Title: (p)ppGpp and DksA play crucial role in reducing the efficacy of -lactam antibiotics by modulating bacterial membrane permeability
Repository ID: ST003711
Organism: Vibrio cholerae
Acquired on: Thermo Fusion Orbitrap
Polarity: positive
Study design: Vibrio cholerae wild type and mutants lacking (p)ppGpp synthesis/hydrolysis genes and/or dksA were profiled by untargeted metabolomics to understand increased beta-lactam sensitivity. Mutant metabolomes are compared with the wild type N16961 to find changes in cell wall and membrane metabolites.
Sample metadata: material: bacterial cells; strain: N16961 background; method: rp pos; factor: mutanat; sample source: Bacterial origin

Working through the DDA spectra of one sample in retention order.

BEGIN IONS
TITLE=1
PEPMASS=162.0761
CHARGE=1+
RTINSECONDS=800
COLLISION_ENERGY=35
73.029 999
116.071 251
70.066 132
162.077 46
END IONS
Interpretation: Composition C6H12NO4+; not identified further. Estimated probability 0.99.
Peaks: 70.066: C4H8N+; 73.029: C3H5O2+; 116.071: C5H10NO2+; 162.077: C6H12NO4+ precursor

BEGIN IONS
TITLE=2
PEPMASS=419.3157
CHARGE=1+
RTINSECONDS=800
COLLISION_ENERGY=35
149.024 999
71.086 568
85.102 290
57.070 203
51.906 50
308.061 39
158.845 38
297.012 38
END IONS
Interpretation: Formula only (level 4): C26H42O4, [M+H]+.
Peaks: 57.070: C4H9+; 71.086: C5H11+; 85.102: C6H13+; 149.024: C8H5O3+

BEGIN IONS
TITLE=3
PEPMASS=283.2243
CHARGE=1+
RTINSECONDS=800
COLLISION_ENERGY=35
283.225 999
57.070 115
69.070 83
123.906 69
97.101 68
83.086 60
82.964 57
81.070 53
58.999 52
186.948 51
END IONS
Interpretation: Likely formula C15H32O3 ([M+Na]+, ion C15H32NaO3+). Likely class: Organooxygen compounds. Another ion of the same compound would help confirm this. Estimated probability 0.90.
Peaks: 57.070: C4H9+; 69.070: C5H9+; 81.070: C6H9+; 83.086: C6H11+; 97.101: C7H13+; 283.225: C15H32NaO3+ precursor

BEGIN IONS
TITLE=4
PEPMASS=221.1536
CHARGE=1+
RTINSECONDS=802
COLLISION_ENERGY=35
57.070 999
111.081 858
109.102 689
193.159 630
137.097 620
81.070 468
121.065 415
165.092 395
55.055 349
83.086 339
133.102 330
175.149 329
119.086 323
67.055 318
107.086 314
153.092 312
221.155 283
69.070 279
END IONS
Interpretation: Composition C14H21O2+; not identified further. Estimated probability 1.00.
Peaks: 55.055: C4H7+; 57.070: C4H9+; 67.055: C5H7+; 69.070: C5H9+; 81.070: C6H9+; 83.086: C6H11+; 107.086: C8H11+; 109.102: C8H13+; 111.081: C7H11O+; 119.086: C9H11+; 121.065: C8H9O+; 133.102: C10H13+; 137.097: C9H13O+; 153.092: C9H13O2+; 165.092: C10H13O2+; 175.149: C13H19+; 193.159: C13H21O+; 221.155: C14H21O2+ precursor

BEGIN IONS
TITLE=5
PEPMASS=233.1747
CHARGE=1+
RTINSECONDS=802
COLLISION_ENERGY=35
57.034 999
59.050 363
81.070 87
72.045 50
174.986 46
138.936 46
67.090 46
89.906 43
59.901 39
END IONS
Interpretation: Composition C12H25O4+; not identified further. Estimated probability 0.98.
Peaks: 57.034: C3H5O+; 59.050: C3H7O+; 81.070: C6H9+
Ranked candidates: 5% C=CCOCC(C)OCC(C)OCC(C)O as [M+H]+; 5% Tetrapropylene glycol, CC(O)COC(C)COC(C)COC(C)CO as [M+H-H2O]+; 90% something else

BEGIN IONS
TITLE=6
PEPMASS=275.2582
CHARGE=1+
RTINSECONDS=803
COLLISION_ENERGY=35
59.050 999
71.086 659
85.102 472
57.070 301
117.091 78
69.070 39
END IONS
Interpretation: Likely formula C16H34O3 ([M+H]+, ion C16H35O3+). Estimated probability 0.99.
Peaks: 57.070: C4H9+; 59.050: C3H7O+; 71.086: C5H11+; 85.102: C6H13+; 117.091: C6H13O2+
Ranked candidates for C16H34O3 [M+H]+: 11% 1-(1-decoxypropan-2-yloxy)propan-2-ol, CCCCCCCCCCOCC(C)OCC(C)O; 8% CC(C)CCCC(C)CCOCC(C)OCC(C)O (in silico); 81% something else

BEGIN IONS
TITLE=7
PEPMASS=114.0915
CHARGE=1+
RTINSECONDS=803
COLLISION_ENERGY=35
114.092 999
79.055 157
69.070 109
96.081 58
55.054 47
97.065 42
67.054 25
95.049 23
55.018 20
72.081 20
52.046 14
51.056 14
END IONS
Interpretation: Composition C6H12NO+; not identified further. Estimated probability 1.00.
Peaks: 55.018: C3H3O+; 55.054: C4H7+; 67.054: C5H7+; 69.070: C5H9+; 72.081: C4H10N+; 79.055: C6H7+; 96.081: C6H10N+; 97.065: C6H9O+; 114.092: C6H12NO+ precursor

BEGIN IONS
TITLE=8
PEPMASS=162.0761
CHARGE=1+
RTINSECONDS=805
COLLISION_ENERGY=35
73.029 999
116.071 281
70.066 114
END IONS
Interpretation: Composition C6H12NO4+; not identified further. Estimated probability 0.99.
Peaks: 70.066: C4H8N+; 73.029: C3H5O2+; 116.071: C5H10NO2+

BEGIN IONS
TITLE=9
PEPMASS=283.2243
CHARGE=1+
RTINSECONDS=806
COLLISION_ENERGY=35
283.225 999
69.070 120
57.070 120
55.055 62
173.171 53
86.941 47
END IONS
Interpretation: Likely formula C15H32O3 ([M+Na]+, ion C15H32NaO3+). Likely class: Organooxygen compounds. Another ion of the same compound would help confirm this. Estimated probability 0.90.
Peaks: 55.055: C4H7+; 57.070: C4H9+; 69.070: C5H9+; 283.225: C15H32NaO3+ precursor

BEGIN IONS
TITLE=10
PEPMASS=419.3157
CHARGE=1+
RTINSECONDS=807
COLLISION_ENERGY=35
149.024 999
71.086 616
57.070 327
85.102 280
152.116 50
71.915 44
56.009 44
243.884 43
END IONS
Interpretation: Ion C26H43O4+; neutral C26H42O4, RDBE 6; structure open.
Peaks: 57.070: C4H9+; 71.086: C5H11+; 85.102: C6H13+; 149.024: C8H5O3+

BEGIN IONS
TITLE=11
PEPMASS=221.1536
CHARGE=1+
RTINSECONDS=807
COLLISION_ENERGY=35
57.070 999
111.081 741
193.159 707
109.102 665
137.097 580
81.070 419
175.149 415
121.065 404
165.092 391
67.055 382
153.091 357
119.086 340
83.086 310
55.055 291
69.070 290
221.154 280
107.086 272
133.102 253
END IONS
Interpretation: Composition C14H21O2+; not identified further. Estimated probability 1.00.
Peaks: 55.055: C4H7+; 57.070: C4H9+; 67.055: C5H7+; 69.070: C5H9+; 81.070: C6H9+; 83.086: C6H11+; 107.086: C8H11+; 109.102: C8H13+; 111.081: C7H11O+; 119.086: C9H11+; 121.065: C8H9O+; 133.102: C10H13+; 137.097: C9H13O+; 153.091: C9H13O2+; 165.092: C10H13O2+; 175.149: C13H19+; 193.159: C13H21O+; 221.154: C14H21O2+ precursor

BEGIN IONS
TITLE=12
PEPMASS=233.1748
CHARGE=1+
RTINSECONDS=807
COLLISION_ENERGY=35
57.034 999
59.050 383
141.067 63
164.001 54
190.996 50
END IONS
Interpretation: Composition C12H25O4+; not identified further. Estimated probability 0.96.
Peaks: 57.034: C3H5O+; 59.050: C3H7O+
Ranked candidates: 6% 3-[3-(3-prop-2-enoxypropoxy)propoxy]propan-1-ol, C=CCOCCCOCCCOCCCO as [M+H]+; 6% Tetrapropylene glycol, CC(O)COC(C)COC(C)COC(C)CO as [M+H-H2O]+; 3% CC=COC(C)COCC(C)OCC(C)O as [M+H]+ (in silico); 85% something else

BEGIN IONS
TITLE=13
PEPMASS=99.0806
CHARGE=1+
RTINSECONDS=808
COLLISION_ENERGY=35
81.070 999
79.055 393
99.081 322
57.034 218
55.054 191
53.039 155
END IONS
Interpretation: Likely formula C6H10O ([M+H]+, ion C6H11O+). Estimated probability 0.78.
Peaks: 53.039: C4H5+; 55.054: C4H7+; 57.034: C3H5O+; 81.070: C6H9+; 99.081: C6H11O+ precursor
Ranked candidates for C6H10O [M+H]+: 13% Cyclohexanone, O=C1CCCCC1; 8% 3-methylcyclopentanone, CC1CCC(=O)C1; 7% 4-hexen-3-one, CC=CC(=O)CC; 72% something else

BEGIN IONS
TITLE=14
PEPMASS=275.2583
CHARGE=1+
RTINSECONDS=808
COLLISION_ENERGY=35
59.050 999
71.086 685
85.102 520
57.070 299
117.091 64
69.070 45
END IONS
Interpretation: Likely formula C16H34O3 ([M+H]+, ion C16H35O3+). Estimated probability 0.99.
Peaks: 57.070: C4H9+; 59.050: C3H7O+; 69.070: C5H9+; 71.086: C5H11+; 85.102: C6H13+; 117.091: C6H13O2+
Ranked candidates for C16H34O3 [M+H]+: 11% 1-(1-decoxypropan-2-yloxy)propan-2-ol, CCCCCCCCCCOCC(C)OCC(C)O; 8% CC(C)CCCC(C)CCOCC(C)OCC(C)O (in silico); 81% something else

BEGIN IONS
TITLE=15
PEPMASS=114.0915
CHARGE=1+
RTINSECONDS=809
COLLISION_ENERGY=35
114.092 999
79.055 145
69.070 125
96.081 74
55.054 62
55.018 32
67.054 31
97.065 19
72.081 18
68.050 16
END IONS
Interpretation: Composition C6H12NO+; not identified further. Estimated probability 1.00.
Peaks: 55.018: C3H3O+; 55.054: C4H7+; 67.054: C5H7+; 68.050: C4H6N+; 69.070: C5H9+; 72.081: C4H10N+; 79.055: C6H7+; 96.081: C6H10N+; 97.065: C6H9O+; 114.092: C6H12NO+ precursor

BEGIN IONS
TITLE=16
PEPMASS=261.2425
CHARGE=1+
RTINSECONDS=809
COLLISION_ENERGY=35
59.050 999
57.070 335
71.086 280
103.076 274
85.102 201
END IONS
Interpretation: Likely formula C15H32O3 ([M+H]+, ion C15H33O3+). Estimated probability 0.97.
Peaks: 57.070: C4H9+; 59.050: C3H7O+; 71.086: C5H11+; 85.102: C6H13+; 103.076: C5H11O2+
Ranked candidates for C15H32O3 [M+H]+: 45% 1-[2-(2-methoxyethoxy)ethoxy]decane, CCCCCCCCCCOCCOCCOC; 55% something else

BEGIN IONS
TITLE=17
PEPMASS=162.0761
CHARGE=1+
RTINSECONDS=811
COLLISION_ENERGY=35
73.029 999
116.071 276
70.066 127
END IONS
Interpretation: Composition C6H12NO4+; not identified further. Estimated probability 0.99.
Peaks: 70.066: C4H8N+; 73.029: C3H5O2+; 116.071: C5H10NO2+

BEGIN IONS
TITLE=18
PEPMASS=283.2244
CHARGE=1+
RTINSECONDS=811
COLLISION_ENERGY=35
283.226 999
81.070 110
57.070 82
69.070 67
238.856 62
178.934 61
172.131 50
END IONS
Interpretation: Likely formula C15H32O3 ([M+Na]+, ion C15H32NaO3+). Another ion of the same compound would help confirm this. Estimated probability 0.90.
Peaks: 57.070: C4H9+; 69.070: C5H9+; 81.070: C6H9+; 283.226: C15H32NaO3+ precursor

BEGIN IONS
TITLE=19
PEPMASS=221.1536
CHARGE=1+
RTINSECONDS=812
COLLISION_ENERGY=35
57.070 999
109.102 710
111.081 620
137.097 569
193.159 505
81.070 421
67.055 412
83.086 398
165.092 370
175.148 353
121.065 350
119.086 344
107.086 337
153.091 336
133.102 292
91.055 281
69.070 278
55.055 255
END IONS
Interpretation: Composition C14H21O2+; not identified further. Estimated probability 1.00.
Peaks: 55.055: C4H7+; 57.070: C4H9+; 67.055: C5H7+; 69.070: C5H9+; 81.070: C6H9+; 83.086: C6H11+; 91.055: C7H7+; 107.086: C8H11+; 109.102: C8H13+; 111.081: C7H11O+; 119.086: C9H11+; 121.065: C8H9O+; 133.102: C10H13+; 137.097: C9H13O+; 153.091: C9H13O2+; 165.092: C10H13O2+; 175.148: C13H19+; 193.159: C13H21O+

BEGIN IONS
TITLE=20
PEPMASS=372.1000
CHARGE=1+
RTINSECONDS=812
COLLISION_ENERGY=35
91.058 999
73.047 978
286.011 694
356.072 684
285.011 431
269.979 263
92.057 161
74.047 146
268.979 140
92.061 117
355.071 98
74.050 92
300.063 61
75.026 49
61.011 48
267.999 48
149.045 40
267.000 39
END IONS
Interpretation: Unknown.

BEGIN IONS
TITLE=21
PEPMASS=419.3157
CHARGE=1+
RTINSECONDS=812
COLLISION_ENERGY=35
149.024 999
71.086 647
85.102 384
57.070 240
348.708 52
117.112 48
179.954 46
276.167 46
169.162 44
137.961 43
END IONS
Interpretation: Formula C26H42O4 ([M+H]+), rings plus double bonds: 6. No structure assigned.
Peaks: 57.070: C4H9+; 71.086: C5H11+; 85.102: C6H13+; 149.024: C8H5O3+

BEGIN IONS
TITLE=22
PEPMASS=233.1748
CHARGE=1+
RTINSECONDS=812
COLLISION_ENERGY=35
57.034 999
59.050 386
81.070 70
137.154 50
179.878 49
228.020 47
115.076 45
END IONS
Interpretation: Composition C12H25O4+; not identified further. Estimated probability 0.98.
Peaks: 57.034: C3H5O+; 59.050: C3H7O+; 81.070: C6H9+; 115.076: C6H11O2+
Ranked candidates: 5% C=CCOCC(C)OCC(C)OCC(C)O as [M+H]+; 5% Tetrapropylene glycol, CC(O)COC(C)COC(C)COC(C)CO as [M+H-H2O]+; 90% something else

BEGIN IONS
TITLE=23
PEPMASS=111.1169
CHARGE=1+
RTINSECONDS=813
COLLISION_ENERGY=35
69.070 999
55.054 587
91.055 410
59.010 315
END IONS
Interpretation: Composition C8H15+; not identified further. Estimated probability 1.00.
Peaks: 55.054: C4H7+; 69.070: C5H9+

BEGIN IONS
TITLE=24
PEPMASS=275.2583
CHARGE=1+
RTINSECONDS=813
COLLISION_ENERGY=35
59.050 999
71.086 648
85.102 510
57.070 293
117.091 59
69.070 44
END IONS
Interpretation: Likely formula C16H34O3 ([M+H]+, ion C16H35O3+). Estimated probability 0.99.
Peaks: 57.070: C4H9+; 59.050: C3H7O+; 69.070: C5H9+; 71.086: C5H11+; 85.102: C6H13+; 117.091: C6H13O2+
Ranked candidates for C16H34O3 [M+H]+: 11% 1-(1-decoxypropan-2-yloxy)propan-2-ol, CCCCCCCCCCOCC(C)OCC(C)O; 8% CC(C)CCCC(C)CCOCC(C)OCC(C)O (in silico); 81% something else

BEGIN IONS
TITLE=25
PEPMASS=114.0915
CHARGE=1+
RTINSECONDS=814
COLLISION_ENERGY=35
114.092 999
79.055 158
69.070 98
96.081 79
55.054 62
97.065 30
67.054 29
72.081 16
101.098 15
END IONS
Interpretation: Composition C6H12NO+; not identified further. Estimated probability 1.00.
Peaks: 55.054: C4H7+; 67.054: C5H7+; 69.070: C5H9+; 72.081: C4H10N+; 79.055: C6H7+; 96.081: C6H10N+; 97.065: C6H9O+; 114.092: C6H12NO+ precursor

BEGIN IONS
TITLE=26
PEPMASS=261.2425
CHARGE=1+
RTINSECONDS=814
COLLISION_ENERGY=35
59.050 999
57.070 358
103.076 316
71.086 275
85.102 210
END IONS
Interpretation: Likely formula C15H32O3 ([M+H]+, ion C15H33O3+). Likely class: Organooxygen compounds. Estimated probability 0.97.
Peaks: 57.070: C4H9+; 59.050: C3H7O+; 71.086: C5H11+; 85.102: C6H13+; 103.076: C5H11O2+
Ranked candidates for C15H32O3 [M+H]+: 45% 1-[2-(2-methoxyethoxy)ethoxy]decane, CCCCCCCCCCOCCOCCOC; 55% something else

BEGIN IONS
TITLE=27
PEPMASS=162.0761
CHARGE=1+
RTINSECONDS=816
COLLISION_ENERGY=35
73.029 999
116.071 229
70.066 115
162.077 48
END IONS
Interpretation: Composition C6H12NO4+; not identified further. Estimated probability 0.99.
Peaks: 70.066: C4H8N+; 73.029: C3H5O2+; 116.071: C5H10NO2+; 162.077: C6H12NO4+ precursor

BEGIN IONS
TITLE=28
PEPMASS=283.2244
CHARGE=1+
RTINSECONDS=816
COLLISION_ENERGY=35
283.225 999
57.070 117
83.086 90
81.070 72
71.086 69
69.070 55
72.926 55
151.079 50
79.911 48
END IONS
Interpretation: Likely formula C15H32O3 ([M+Na]+, ion C15H32NaO3+). Likely class: Organooxygen compounds. Another ion of the same compound would help confirm this. Estimated probability 0.90.
Peaks: 57.070: C4H9+; 69.070: C5H9+; 71.086: C5H11+; 81.070: C6H9+; 83.086: C6H11+; 283.225: C15H32NaO3+ precursor

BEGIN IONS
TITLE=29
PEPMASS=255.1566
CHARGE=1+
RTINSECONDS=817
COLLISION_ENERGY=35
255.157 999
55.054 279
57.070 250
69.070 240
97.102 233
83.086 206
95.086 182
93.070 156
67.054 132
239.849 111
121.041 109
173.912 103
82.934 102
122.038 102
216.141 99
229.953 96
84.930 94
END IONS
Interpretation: Composition C12H24NaO4+; not identified further. Another ion of the same compound would help confirm this. Estimated probability 0.96.
Peaks: 55.054: C4H7+; 57.070: C4H9+; 67.054: C5H7+; 69.070: C5H9+; 83.086: C6H11+; 93.070: C7H9+; 95.086: C7H11+; 97.102: C7H13+; 255.157: C12H24NaO4+ precursor
